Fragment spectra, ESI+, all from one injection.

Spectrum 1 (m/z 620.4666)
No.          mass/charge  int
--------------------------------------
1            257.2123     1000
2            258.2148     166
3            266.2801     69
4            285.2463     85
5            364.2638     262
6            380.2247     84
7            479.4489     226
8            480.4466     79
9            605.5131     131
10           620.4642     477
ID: Ion formula C33H67NO7P+; adduct and structure open. Class: Glycerophospholipids. Retention time: 738 s.
Peaks:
  620.4642 C33H67NO7P+ precursor
  257.2123 C15H29O3+

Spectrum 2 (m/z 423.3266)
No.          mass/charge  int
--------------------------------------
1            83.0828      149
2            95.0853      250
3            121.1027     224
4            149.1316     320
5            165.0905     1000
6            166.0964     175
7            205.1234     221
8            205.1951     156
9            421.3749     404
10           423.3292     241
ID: Ion formula C29H43O2+; adduct and structure open. Class: Prenol lipids. Retention time: 735 s.
Peaks:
  423.3292 C29H43O2+ precursor
  205.1951 C15H25+
  165.0905 C10H13O2+
  149.1316 C11H17+
  95.0853 C7H11+
Chance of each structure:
  CC(C)=CCCC(C)=CC=CC(C)=CCCC1(C)CCc2c(C)c(O)c(C)c(C)c2O1 as [M+H]+ (0.20)
  Vatiquinone, CC(C)=CCCC(C)=CCCC(C)=CCCC(C)(O)CCC1=C(C)C(=O)C(C)=C(C)C1=O as [M+H-H2O]+ (0.15)
  something else (0.65)

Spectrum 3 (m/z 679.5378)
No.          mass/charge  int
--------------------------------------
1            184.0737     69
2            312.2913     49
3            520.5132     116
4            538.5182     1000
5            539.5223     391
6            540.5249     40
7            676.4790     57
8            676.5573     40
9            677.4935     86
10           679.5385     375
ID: Ion formula C36H76N2O7P+; adduct and structure open. Class: Organic phosphoric acids and derivatives. Retention time: 683 s.
Peaks:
  679.5385 C36H76N2O7P+ precursor
  538.5182 C34H68NO3+ (loss of C2H8NO4P)
  312.2913 C19H38NO2+
  184.0737 C5H15NO4P+

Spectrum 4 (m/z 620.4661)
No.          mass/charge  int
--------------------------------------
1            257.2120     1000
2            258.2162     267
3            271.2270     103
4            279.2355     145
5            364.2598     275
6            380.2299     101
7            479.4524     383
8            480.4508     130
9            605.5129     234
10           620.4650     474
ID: Likely formula C33H66NO7P ([M+H]+, ion C33H67NO7P+). Retention time: 737 s.
Peaks:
  620.4650 C33H67NO7P+ precursor
  364.2598 C18H39NO4P+
  271.2270 C16H31O3+
  257.2120 C15H29O3+

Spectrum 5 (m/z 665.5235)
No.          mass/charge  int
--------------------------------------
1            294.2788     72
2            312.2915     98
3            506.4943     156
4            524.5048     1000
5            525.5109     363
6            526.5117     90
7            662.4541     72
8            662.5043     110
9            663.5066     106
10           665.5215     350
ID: Likely formula C35H73N2O7P ([M+H]+, ion C35H74N2O7P+). Class: Organic phosphoric acids and derivatives. Retention time: 658 s.
Peaks:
  665.5215 C35H74N2O7P+ precursor
  524.5048 C33H66NO3+ (loss of C2H8NO4P)
  506.4943 C33H64NO2+ (loss of C2H10NO5P)
  294.2788 C19H36NO+

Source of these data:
Source: Mus musculus
Instrument: maXis
Preparation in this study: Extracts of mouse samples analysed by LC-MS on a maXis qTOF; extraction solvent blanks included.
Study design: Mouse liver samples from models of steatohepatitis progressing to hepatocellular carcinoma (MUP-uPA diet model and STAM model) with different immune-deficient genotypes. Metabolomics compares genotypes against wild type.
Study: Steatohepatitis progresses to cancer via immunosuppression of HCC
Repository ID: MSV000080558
